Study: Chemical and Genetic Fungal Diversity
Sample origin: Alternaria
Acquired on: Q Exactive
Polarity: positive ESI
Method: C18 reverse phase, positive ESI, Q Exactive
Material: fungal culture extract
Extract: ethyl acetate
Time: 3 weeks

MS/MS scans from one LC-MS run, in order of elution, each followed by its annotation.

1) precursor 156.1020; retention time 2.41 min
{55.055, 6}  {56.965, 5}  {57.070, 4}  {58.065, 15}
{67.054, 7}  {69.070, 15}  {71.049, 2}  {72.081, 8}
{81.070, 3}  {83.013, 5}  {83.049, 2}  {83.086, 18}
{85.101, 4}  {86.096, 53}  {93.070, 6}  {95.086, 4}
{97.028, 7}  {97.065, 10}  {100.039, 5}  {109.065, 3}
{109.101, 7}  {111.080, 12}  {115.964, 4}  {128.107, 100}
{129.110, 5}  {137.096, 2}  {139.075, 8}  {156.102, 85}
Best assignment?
[M+H]+ of C8H13NO2. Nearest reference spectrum Bemegride, CCC1(C)CC(=O)NC(=O)C1; the fit is partial, so an isomer is as likely.
Peak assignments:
  156.102 = precursor
  139.075 = C8H11O2+ (loss of NH3)
  128.107 = C7H14NO+ (loss of CO)
  111.080 = C7H11O+ (loss of CH3NO)
  97.065 = C6H9O+ (loss of C2H5NO)
  93.070 = C7H9+ (loss of CH5NO2)
  86.096 = C5H12N+ (loss of C3H2O2)
  85.101 = C6H13+ (loss of C2HNO2)
  83.086 = C6H11+ (loss of C2H3NO2)
  72.081 = C4H10N+ (loss of C4H4O2)
  69.070 = C5H9+ (loss of C3H5NO2)
  67.054 = C5H7+ (loss of C3H7NO2)
  57.070 = C4H9+ (loss of C4H5NO2)
  55.055 = C4H7+

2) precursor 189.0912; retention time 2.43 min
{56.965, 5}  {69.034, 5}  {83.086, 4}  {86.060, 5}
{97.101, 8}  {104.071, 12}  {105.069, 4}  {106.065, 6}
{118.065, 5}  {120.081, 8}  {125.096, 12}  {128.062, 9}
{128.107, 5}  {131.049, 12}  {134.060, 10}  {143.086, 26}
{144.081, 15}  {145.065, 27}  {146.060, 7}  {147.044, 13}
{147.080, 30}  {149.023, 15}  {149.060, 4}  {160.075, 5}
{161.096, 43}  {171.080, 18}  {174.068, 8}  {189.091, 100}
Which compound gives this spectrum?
Level 4: C12H13O2+.
Peak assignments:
  189.091 = precursor
  174.068 = C11H10O2+•
  171.080 = C12H11O+ (loss of H2O)
  161.096 = C11H13O+ (loss of CO)
  149.060 = C9H9O2+ (loss of C3H4)
  147.080 = C10H11O+ (loss of C2H2O)
  147.044 = C9H7O2+ (loss of C3H6)
  145.065 = C10H9O+ (loss of C2H4O)
  143.086 = C11H11+ (loss of CH2O2)
  131.049 = C9H7O+ (loss of C3H6O)
  128.062 = C10H8+•
  105.069 = C8H9+ (loss of C4H4O2)
  69.034 = C4H5O+

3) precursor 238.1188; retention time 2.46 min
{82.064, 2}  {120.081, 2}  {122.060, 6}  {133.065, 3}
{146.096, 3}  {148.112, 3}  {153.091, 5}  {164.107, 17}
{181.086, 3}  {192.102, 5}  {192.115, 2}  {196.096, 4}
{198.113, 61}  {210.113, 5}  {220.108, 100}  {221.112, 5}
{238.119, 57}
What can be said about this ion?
Best ion formula, uncertain: C11H16N3O3+. Estimated probability 0.51.
Peak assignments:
  238.119 = precursor
  220.108 = C11H14N3O2+ (loss of H2O)
  198.113 = C10H16NO3+ (loss of CN2)
  164.107 = C10H14NO+ (loss of CH2N2O2)
  153.091 = C9H13O2+ (loss of C2H3N3O)
  122.060 = C7H8NO+

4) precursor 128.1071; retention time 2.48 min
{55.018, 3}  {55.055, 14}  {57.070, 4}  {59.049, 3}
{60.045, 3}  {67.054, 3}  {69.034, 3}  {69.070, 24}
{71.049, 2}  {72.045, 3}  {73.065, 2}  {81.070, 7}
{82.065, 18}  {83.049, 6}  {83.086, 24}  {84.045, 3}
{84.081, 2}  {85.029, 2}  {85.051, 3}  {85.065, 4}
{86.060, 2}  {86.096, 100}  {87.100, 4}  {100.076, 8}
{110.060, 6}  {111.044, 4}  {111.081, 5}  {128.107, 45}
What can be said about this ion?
The ion is C7H14NO+. Estimated probability 1.00.
Peak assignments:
  128.107 = precursor
  111.081 = C7H11O+ (loss of NH3)
  100.076 = C5H10NO+ (loss of C2H4)
  86.096 = C5H12N+ (loss of C2H2O)
  83.086 = C6H11+ (loss of CH3NO)
  83.049 = C5H7O+ (loss of C2H7N)
  82.065 = C5H8N+ (loss of C2H6O)
  81.070 = C6H9+ (loss of CH5NO)
  69.070 = C5H9+ (loss of C2H5NO)
  57.070 = C4H9+ (loss of C3H5NO)
  55.055 = C4H7+ (loss of C3H7NO)

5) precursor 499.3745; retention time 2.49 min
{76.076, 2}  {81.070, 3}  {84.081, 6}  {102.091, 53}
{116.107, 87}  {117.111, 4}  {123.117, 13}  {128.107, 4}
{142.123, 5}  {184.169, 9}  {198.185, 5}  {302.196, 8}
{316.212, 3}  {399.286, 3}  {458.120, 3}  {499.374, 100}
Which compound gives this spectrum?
C27H51N2O6+; most likely C27H50N2O6 as [M+H]+. No structure assigned. Estimated probability 0.97.
Peak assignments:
  499.374 = precursor
  302.196 = C15H28NO5+
  198.185 = C12H24NO+
  184.169 = C11H22NO+
  142.123 = C8H16NO+
  128.107 = C7H14NO+
  123.117 = C9H15+
  116.107 = C6H14NO+
  102.091 = C5H12NO+
  84.081 = C5H10N+

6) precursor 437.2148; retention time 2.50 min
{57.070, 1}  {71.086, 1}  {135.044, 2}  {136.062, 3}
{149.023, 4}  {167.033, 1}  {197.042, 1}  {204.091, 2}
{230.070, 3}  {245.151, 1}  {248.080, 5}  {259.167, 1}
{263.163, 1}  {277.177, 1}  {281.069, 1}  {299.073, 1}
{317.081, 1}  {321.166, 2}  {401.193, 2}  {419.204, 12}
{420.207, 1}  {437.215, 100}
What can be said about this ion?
C21H34NaO8+; most likely C21H34O8 as [M+Na]+. No structure assigned. Estimated probability 0.97.
Peak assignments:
  437.215 = precursor
  419.204 = C21H32NaO7+ (loss of H2O)
  299.073 = C11H16NaO8+
  277.177 = C15H26NaO3+
  263.163 = C14H24NaO3+
  259.167 = C15H24NaO2+
  245.151 = C14H22NaO2+
  197.042 = C7H10NaO5+
  167.033 = C8H7O4+
  149.023 = C8H5O3+
  135.044 = C8H7O2+
  71.086 = C5H11+
  57.070 = C4H9+

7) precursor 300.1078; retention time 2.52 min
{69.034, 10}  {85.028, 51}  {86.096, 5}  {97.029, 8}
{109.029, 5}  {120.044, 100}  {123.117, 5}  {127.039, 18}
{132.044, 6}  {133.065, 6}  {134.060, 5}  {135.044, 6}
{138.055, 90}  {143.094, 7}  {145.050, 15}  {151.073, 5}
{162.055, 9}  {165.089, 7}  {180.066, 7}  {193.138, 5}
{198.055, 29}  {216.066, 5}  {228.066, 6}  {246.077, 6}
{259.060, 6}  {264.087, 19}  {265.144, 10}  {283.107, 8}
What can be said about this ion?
C13H18NO7+; most likely C13H17NO7 as [M+H]+. No structure assigned. Estimated probability 0.97.
Peak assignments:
  264.087 = C13H14NO5+ (loss of 2 H2O)
  246.077 = C13H12NO4+ (loss of 3 H2O)
  228.066 = C13H10NO3+ (loss of H8O4)
  216.066 = C12H10NO3+ (loss of CH8O4)
  198.055 = C12H8NO2+
  180.066 = C9H10NO3+
  162.055 = C9H8NO2+
  145.050 = C6H9O4+
  138.055 = C7H8NO2+
  135.044 = C8H7O2+
  134.060 = C8H8NO+
  133.065 = C9H9O+
  132.044 = C8H6NO+
  127.039 = C6H7O3+
  123.117 = C9H15+
  120.044 = C7H6NO+
  109.029 = C6H5O2+
  97.029 = C5H5O2+
  86.096 = C5H12N+
  85.028 = C4H5O2+
  69.034 = C4H5O+
Candidates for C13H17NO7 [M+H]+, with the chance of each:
  O=C(O)c1ccccc1NC1OC(CO)C(O)C(O)C1O: 36%
  anthraniloyl-O-glucose, Nc1ccccc1C(=O)OC1OC(CO)C(O)C(O)C1O: 5%
  not listed: 59%

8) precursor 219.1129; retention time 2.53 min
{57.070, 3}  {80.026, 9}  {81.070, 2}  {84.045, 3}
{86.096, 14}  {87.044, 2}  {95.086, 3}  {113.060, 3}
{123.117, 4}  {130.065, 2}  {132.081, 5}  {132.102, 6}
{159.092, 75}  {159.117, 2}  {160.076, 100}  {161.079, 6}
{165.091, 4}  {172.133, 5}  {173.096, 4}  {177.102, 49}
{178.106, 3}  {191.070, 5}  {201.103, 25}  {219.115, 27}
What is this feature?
Level 3: related to the [M+H]+ ion of C5:0 Serotonin, CCCCC(=O)NCCc1c[nH]c2ccc(O)cc12, with -C3H6 (-42.0470 Da). Likely C12H14N2O2, observed as [M+H]+. The formula is firmer than the structure.
Peak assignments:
  219.115 = precursor
  201.103 = C12H13N2O+ (loss of H2O)
  177.102 = C10H13N2O+ (loss of C2H2O)
  160.076 = C10H10NO+ (loss of C2H5NO)
  159.092 = C10H11N2+ (loss of C2H4O2)
  132.081 = C9H10N+ (loss of C3H5NO2)
  57.070 = C4H9+

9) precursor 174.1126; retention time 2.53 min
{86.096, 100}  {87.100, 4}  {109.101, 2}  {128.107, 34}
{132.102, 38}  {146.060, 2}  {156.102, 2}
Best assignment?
[M+H]+, C8H15NO3, CC(=O)NC(CC(C)C)C(=O)O, N-acetyl-l-leucine [level 2] Isomers are not excluded.
Peak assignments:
  156.102 = C8H14NO2+ (loss of H2O)
  132.102 = C6H14NO2+ (loss of C2H2O)
  128.107 = C7H14NO+ (loss of CH2O2)
  86.096 = C5H12N+ (loss of C3H4O3)

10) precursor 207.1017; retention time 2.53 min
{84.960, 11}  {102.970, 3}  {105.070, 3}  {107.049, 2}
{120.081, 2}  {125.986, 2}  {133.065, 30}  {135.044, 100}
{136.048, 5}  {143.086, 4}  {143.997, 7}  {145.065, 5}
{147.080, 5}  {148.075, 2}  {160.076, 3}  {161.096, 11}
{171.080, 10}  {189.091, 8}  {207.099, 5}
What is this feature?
The ion is C12H15O3+. Estimated probability 1.00.
Peak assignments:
  189.091 = C12H13O2+ (loss of H2O)
  171.080 = C12H11O+ (loss of 2 H2O)
  161.096 = C11H13O+ (loss of CH2O2)
  147.080 = C10H11O+ (loss of C2H4O2)
  145.065 = C10H9O+ (loss of C2H6O2)
  143.086 = C11H11+ (loss of CH2O2 + H2O)
  135.044 = C8H7O2+ (loss of C4H8O)
  133.065 = C9H9O+ (loss of C3H6O2)

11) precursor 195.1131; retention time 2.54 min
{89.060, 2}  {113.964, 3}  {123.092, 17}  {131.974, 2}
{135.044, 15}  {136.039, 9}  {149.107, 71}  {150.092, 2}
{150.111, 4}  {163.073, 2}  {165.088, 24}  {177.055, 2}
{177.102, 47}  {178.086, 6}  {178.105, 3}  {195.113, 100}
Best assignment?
The ion is C10H15N2O2+. Estimated probability 0.99.
Peak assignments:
  195.113 = precursor
  178.086 = C10H12NO2+ (loss of NH3)
  177.102 = C10H13N2O+ (loss of H2O)
  149.107 = C9H13N2+ (loss of CH2O2)
  136.039 = C7H6NO2+ (loss of C3H9N)
  135.044 = C8H7O2+ (loss of C2H8N2)
  123.092 = C7H11N2+ (loss of C3H4O2)
Candidates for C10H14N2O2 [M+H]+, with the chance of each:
  3-ethyl-4-(1H-imidazol-5-ylmethyl)oxolan-2-one, CCC1C(=O)OCC1Cc1cnc[nH]1: 11%
  Laccarin, CC(O)=C1C(O)=NC2C1=NCCC2C: 7%
  3-(4,5,6,7-tetrahydro-1H-benzimidazol-2-yl)propanoic acid, O=C(O)CCc1nc2c([nH]1)CCCC2: 4%
  not listed: 78%

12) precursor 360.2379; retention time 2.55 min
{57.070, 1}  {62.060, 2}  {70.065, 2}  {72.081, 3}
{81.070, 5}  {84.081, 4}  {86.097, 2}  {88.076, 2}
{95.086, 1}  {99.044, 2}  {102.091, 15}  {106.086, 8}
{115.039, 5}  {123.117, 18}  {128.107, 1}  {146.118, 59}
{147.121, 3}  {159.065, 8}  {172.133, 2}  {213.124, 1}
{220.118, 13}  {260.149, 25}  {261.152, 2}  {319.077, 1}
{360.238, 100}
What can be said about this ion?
C18H34NO6+; most likely C18H33NO6 as [M+H]+. No structure assigned. Estimated probability 0.96.
Peak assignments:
  360.238 = precursor
  260.149 = C12H22NO5+
  220.118 = C9H18NO5+
  172.133 = C9H18NO2+
  159.065 = C7H11O4+
  146.118 = C7H16NO2+
  123.117 = C9H15+
  115.039 = C5H7O3+
  106.086 = C4H12NO2+
  102.091 = C5H12NO+
  84.081 = C5H10N+
  81.070 = C6H9+
  72.081 = C4H10N+
Candidates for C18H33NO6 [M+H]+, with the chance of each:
  COC(=O)CCC(=O)OC1CC(C)(C)N(OCC(C)(C)O)C(C)(C)C1: 4%
  CC(C)(O)CON1C(C)(C)CC(OC(=O)CCCC(=O)O)CC1(C)C: 3%
  CC1(C)CC(O)CC(C)(C)N1CCOCCOC(=O)CCCC(=O)O (in silico): 3%
  not listed: 90%

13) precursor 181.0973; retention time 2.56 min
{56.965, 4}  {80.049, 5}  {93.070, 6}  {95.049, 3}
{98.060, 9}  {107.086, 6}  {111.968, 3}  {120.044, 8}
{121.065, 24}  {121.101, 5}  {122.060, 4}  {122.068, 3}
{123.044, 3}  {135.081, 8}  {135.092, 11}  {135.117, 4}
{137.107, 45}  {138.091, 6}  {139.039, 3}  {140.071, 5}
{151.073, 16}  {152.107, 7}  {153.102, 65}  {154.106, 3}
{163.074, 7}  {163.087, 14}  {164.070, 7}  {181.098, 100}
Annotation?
The ion is C9H13N2O2+. Estimated probability 0.99.
Peak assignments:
  181.098 = precursor
  164.070 = C9H10NO2+ (loss of NH3)
  163.087 = C9H11N2O+ (loss of H2O)
  153.102 = C8H13N2O+ (loss of CO)
  140.071 = C7H10NO2+ (loss of C2H3N)
  138.091 = C8H12NO+ (loss of HNCO)
  137.107 = C8H13N2+ (loss of CO2)
  135.092 = C8H11N2+ (loss of CH2O2)
  123.044 = C7H7O2+ (loss of C2H6N2)
  122.060 = C7H8NO+ (loss of C2H5NO)
  121.065 = C8H9O+ (loss of CH4N2O)
  120.044 = C7H6NO+ (loss of C2H7NO)
  107.086 = C8H11+ (loss of CH2N2O2)
  98.060 = C5H8NO+ (loss of C4H5NO)
  95.049 = C6H7O+ (loss of C3H6N2O)
  93.070 = C7H9+ (loss of C2H4N2O2)
  80.049 = C5H6N+

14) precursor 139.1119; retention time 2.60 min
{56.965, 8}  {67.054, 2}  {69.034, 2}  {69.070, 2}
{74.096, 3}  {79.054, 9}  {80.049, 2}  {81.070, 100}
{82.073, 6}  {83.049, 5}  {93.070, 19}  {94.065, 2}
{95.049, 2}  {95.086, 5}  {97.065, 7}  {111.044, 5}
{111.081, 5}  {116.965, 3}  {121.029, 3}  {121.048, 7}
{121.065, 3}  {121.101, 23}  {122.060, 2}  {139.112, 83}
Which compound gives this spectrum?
The ion is C9H15O+. Estimated probability 1.00.
Peak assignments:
  139.112 = precursor
  111.081 = C7H11O+ (loss of C2H4)
  97.065 = C6H9O+ (loss of C3H6)
  95.086 = C7H11+ (loss of C2H4O)
  93.070 = C7H9+ (loss of C2H6O)
  83.049 = C5H7O+ (loss of C4H8)
  81.070 = C6H9+ (loss of C3H6O)
  79.054 = C6H7+ (loss of C3H8O)

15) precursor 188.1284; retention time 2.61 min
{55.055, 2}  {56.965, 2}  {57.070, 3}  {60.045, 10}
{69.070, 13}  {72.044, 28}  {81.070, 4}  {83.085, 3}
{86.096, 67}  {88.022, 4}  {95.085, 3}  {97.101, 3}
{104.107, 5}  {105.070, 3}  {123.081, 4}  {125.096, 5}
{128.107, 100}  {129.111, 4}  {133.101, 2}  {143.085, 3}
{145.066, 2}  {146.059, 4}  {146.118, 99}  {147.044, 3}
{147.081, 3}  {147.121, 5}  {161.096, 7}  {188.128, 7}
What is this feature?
C9H18NO3+; most likely C9H17NO3 as [M+H]+. No structure assigned. Estimated probability 0.97.
Peak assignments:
  188.128 = precursor
  146.118 = C7H16NO2+ (loss of C2H2O)
  128.107 = C7H14NO+ (loss of C2H4O2)
  125.096 = C8H13O+ (loss of CH5NO2)
  123.081 = C8H11O+ (loss of CH7NO2)
  104.107 = C5H14NO+ (loss of C4H4O2)
  86.096 = C5H12N+
  81.070 = C6H9+
  72.044 = C3H6NO+
  69.070 = C5H9+
  60.045 = C2H6NO+
Candidates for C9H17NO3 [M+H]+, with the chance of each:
  5-acetamidopentyl acetate, CC(=O)NCCCCCOC(C)=O: 28%
  not listed: 72%

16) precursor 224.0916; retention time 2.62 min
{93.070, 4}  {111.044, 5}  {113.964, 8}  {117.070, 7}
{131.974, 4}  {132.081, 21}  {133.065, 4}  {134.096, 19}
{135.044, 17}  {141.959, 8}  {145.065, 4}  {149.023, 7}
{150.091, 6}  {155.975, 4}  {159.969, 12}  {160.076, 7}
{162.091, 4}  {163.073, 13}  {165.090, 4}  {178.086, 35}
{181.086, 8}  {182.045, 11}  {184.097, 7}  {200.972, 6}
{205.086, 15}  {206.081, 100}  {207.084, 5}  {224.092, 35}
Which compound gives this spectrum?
C11H14NO4+; most likely C11H13NO4 as [M+H]+. No structure assigned. Estimated probability 0.86.
Peak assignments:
  224.092 = precursor
  206.081 = C11H12NO3+ (loss of H2O)
  182.045 = C8H8NO4+ (loss of C3H6)
  181.086 = C10H13O3+ (loss of HNCO)
  178.086 = C10H12NO2+ (loss of CH2O2)
  165.090 = C10H13O2+ (loss of CHNO2)
  162.091 = C10H12NO+ (loss of CH2O3)
  160.076 = C10H10NO+ (loss of CH2O2 + H2O)
  150.091 = C9H12NO+ (loss of C2H2O3)
  149.023 = C8H5O3+ (loss of C3H9NO)
  135.044 = C8H7O2+ (loss of C3H7NO2)
  134.096 = C9H12N+ (loss of C2H2O4)
  133.065 = C9H9O+ (loss of C2H5NO3)
  132.081 = C9H10N+ (loss of C2H4O4)
  117.070 = C9H9+
  111.044 = C6H7O2+
  93.070 = C7H9+

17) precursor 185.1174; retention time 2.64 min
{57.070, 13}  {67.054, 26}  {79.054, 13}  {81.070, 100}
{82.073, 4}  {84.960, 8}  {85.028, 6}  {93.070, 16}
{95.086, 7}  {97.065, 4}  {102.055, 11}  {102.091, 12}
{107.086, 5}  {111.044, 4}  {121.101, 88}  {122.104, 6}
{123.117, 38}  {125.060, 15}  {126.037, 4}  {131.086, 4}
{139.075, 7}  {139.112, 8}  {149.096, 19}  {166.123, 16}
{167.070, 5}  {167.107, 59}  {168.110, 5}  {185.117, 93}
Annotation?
C10H17O3+; most likely C10H16O3 as [M+H]+. No structure assigned. Estimated probability 0.93.
Peak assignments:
  185.117 = precursor
  167.107 = C10H15O2+ (loss of H2O)
  149.096 = C10H13O+ (loss of 2 H2O)
  139.112 = C9H15O+ (loss of CH2O2)
  139.075 = C8H11O2+ (loss of C2H6O)
  131.086 = C10H11+ (loss of 3 H2O)
  125.060 = C7H9O2+ (loss of C3H8O)
  123.117 = C9H15+ (loss of CH2O3)
  107.086 = C8H11+ (loss of C2H6O3)
  97.065 = C6H9O+ (loss of C4H8O2)
  95.086 = C7H11+ (loss of C3H6O3)
  93.070 = C7H9+ (loss of C3H8O3)
  85.028 = C4H5O2+
  81.070 = C6H9+
  79.054 = C6H7+
  67.054 = C5H7+
  57.070 = C4H9+

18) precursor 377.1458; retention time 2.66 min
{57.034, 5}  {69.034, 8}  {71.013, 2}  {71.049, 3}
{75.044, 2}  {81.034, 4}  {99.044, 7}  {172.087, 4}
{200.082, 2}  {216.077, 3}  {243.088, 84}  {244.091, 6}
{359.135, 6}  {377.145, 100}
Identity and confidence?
Riboflavin, C17H20N4O6, [M+H]+, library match (level 2). SMILES Cc1cc2nc3c(O)nc(=O)nc-3n(CC(O)C(O)C(O)CO)c2cc1C.
Peak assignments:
  377.145 = precursor
  359.135 = C17H19N4O5+ (loss of H2O)
  243.088 = C12H11N4O2+ (piece *n1c2nc(=O)nc(O)c-2nc2cc(C)c(C)cc21)
  216.077 = C11H10N3O2+
  200.082 = C11H10N3O+
  172.087 = C10H10N3+
  99.044 = C5H7O2+
  81.034 = C5H5O+
  75.044 = C3H7O2+
  71.049 = C4H7O+
  71.013 = C3H3O2+
  69.034 = C4H5O+
  57.034 = C3H5O+

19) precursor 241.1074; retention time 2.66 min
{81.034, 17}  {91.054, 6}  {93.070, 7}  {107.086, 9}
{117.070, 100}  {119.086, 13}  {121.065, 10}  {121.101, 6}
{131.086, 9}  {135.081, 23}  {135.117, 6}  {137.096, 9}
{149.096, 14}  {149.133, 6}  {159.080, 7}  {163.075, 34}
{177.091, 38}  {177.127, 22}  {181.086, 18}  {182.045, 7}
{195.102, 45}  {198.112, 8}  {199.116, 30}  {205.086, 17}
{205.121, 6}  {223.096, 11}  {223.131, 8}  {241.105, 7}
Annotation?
C12H17O5+; most likely C12H16O5 as [M+H]+. No structure assigned. Estimated probability 0.95.
Peak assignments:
  241.105 = precursor
  223.096 = C12H15O4+ (loss of H2O)
  205.086 = C12H13O3+ (loss of 2 H2O)
  195.102 = C11H15O3+ (loss of CH2O2)
  181.086 = C10H13O3+ (loss of C2H4O2)
  177.091 = C11H13O2+ (loss of CH2O2 + H2O)
  163.075 = C10H11O2+ (loss of C2H6O3)
  159.080 = C11H11O+ (loss of CH6O4)
  149.096 = C10H13O+ (loss of C2H4O4)
  137.096 = C9H13O+
  135.117 = C10H15+
  135.081 = C9H11O+
  131.086 = C10H11+
  121.065 = C8H9O+
  119.086 = C9H11+
  117.070 = C9H9+
  107.086 = C8H11+
  93.070 = C7H9+
  91.054 = C7H7+
  81.034 = C5H5O+
Candidates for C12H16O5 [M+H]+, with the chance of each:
  2-carboxyethyl-5-furanpentanoic acid, O=C(O)CCCCc1ccc(CCC(=O)O)o1: 18%
  3-methyl-5-carboxypropyl-2-furanpropanoic acid, Cc1cc(CCCC(=O)O)oc1CCC(=O)O: 4%
  not listed: 78%

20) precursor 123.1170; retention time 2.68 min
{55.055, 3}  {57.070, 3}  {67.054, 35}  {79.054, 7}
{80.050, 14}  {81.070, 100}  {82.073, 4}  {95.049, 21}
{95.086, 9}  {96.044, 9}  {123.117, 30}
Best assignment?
The ion is C9H15+. Estimated probability 1.00.
Peak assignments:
  123.117 = precursor
  95.086 = C7H11+ (loss of C2H4)
  81.070 = C6H9+ (loss of C3H6)
  79.054 = C6H7+ (loss of C3H8)
  67.054 = C5H7+ (loss of C4H8)
